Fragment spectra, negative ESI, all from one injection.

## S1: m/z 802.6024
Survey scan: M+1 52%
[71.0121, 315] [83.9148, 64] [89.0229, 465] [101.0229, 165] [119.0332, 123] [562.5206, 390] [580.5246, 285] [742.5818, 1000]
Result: Likely formula C42H81NO9 ([M+CH3COO]-, ion C44H84NO11-). Observed at 321 s. CE 30.
Assigned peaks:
742.5818 C42H80NO9- (loss of C2H4O2)
580.5246 C36H70NO4-
119.0332 C4H7O4-
101.0229 C4H5O3-
89.0229 C3H5O3-

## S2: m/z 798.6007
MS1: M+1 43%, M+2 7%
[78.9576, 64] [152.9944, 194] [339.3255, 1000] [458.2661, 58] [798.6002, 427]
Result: Likely formula C45H86NO8P ([M-H]-, ion C45H85NO8P-). Observed at 321 s. CE 30.
Possible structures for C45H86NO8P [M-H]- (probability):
CCCCCC=CCC=CCCCCCCCC(=O)NCCOP(=O)(O)OCC(O)COC(=O)CCCCCCCCCCCCCCCCCCCCC: 44%
CCCC=CCC=CCCCCCCCC(=O)NCCOP(=O)(O)OCC(O)COC(=O)CCCCCCCCCCCCCCCCCCCCCCC: 6%
CCCCCC=CCC=CCCCCCCCCCCCC(=O)NCCOP(=O)(O)OCC(O)COC(=O)CCCCCCCCCCCCCCCCC: 4%
CCCCC=CCC=CCCCCCCCC(=O)NCCOP(=O)(O)OCC(O)COC(=O)CCCCCCCCCCCCCCCCCCCCCC: 3%
something else: 43%
Assigned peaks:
798.6002 C45H85NO8P- precursor
458.2661 C23H41NO6P-
339.3255 C22H43O2-
152.9944 C3H6O5P-
78.9576 O3P-

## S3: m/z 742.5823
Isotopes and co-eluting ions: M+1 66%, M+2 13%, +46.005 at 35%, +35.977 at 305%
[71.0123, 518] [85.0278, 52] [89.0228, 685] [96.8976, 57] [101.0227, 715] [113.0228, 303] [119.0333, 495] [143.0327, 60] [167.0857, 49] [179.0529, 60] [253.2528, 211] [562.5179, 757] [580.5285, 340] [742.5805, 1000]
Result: [M-H]- of HexCer 36:1;O3, C42H81NO9. Observed at 321 s. CE 30.
Assigned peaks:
742.5805 C42H80NO9- precursor
580.5285 C36H70NO4-
562.5179 C36H68NO3-
253.2528 C17H33O-
167.0857 C13H11-
119.0333 C4H7O4-
113.0228 C5H5O3-
101.0227 C4H5O3-
89.0228 C3H5O3-

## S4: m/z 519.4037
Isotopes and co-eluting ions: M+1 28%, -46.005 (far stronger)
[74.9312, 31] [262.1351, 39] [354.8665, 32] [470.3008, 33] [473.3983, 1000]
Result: Composition C32H55O5-; not identified further. Observed at 334 s. CE 30.
Assigned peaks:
473.3983 C31H53O3- (loss of CH2O2)

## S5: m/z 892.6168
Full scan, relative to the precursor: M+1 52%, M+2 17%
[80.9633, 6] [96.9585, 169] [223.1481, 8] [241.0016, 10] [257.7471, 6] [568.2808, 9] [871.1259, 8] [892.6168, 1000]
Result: Likely formula C47H91NO12S ([M-H]-, ion C47H90NO12S-). Likely class: Sphingolipids. Observed at 335 s. CE 30.
Assigned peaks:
892.6168 C47H90NO12S- precursor
241.0016 C6H9O8S-
223.1481 C17H19-
96.9585 HO4S-

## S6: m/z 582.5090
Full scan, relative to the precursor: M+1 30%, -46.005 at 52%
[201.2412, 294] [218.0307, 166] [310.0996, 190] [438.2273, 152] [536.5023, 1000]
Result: Composition C35H68NO5-; not identified further. Likely class: Sphingolipids. Observed at 341 s. CE 30.
Assigned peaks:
536.5023 C34H66NO3- (loss of CH2O2)

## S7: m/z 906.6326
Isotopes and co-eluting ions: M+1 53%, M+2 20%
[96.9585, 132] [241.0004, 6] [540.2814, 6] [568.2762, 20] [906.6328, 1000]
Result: Likely formula C48H93NO12S ([M-H]-, ion C48H92NO12S-). Likely class: Sphingolipids. Observed at 352 s. CE 30.
Assigned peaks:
906.6328 C48H92NO12S- precursor
568.2762 C25H46NO11S-
540.2814 C24H46NO10S-
241.0004 C6H9O8S-
96.9585 HO4S-

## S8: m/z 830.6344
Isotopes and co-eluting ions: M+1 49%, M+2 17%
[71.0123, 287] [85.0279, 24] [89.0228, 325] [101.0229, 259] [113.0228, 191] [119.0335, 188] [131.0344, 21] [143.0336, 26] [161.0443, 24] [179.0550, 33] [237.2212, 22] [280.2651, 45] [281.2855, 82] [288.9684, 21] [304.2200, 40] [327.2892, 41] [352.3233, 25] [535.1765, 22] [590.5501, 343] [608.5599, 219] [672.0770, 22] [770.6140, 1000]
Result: Likely formula C44H85NO9 ([M+CH3COO]-, ion C46H88NO11-). Likely class: Fatty Acyls. Observed at 362 s. CE 30.
Assigned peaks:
770.6140 C44H84NO9- (loss of C2H4O2)
608.5599 C38H74NO4-
590.5501 C38H72NO3-
327.2892 C20H39O3-
119.0335 C4H7O4-
113.0228 C5H5O3-
101.0229 C4H5O3-
89.0228 C3H5O3-

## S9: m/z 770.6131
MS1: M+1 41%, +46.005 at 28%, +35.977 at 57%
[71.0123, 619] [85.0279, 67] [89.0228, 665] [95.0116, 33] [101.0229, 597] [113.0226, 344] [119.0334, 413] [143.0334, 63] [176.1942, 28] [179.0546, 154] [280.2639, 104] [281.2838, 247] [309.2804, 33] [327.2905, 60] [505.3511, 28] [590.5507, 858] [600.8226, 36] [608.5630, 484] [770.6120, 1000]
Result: Composition C44H84NO9-; not identified further. May be an in-source fragment of S8. Observed at 362 s. CE 30.
Assigned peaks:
770.6120 C44H84NO9- precursor
590.5507 C38H72NO3-
281.2838 C19H37O-
280.2639 C18H34NO-
179.0546 C6H11O6-
143.0334 C6H7O4-
119.0334 C4H7O4-
113.0226 C5H5O3-
101.0229 C4H5O3-
89.0228 C3H5O3-
85.0279 C4H5O2-

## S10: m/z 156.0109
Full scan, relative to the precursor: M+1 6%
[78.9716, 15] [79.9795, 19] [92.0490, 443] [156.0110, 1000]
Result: No annotation. Observed at 438 s. CE 30.

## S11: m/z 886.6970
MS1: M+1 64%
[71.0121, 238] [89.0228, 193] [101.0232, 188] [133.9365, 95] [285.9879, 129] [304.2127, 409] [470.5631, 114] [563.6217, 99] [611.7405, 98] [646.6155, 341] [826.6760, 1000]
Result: [M+CH3COO]- of HexCer 42:1;O3, C48H93NO9. Observed at 452 s. CE 30.
Assigned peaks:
826.6760 C48H92NO9- (loss of C2H4O2)
101.0232 C4H5O3-
89.0228 C3H5O3-

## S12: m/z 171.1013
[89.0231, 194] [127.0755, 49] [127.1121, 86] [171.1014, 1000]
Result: Composition C9H15O3-; not identified further. Observed at 480 s. CE 30.
Assigned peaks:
171.1014 C9H15O3- precursor
127.1121 C8H15O- (loss of CO2)
127.0755 C7H11O2- (loss of C2H4O)
89.0231 C3H5O3- (loss of C6H10)

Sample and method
Species: Homo sapiens
Instrument: Thermo Q Exactive Plus Orbitrap
Time: time point 13
Method: CSH, negative mode
Material: jejunum lumen supernatant
Run details: factor: Time point 13
Data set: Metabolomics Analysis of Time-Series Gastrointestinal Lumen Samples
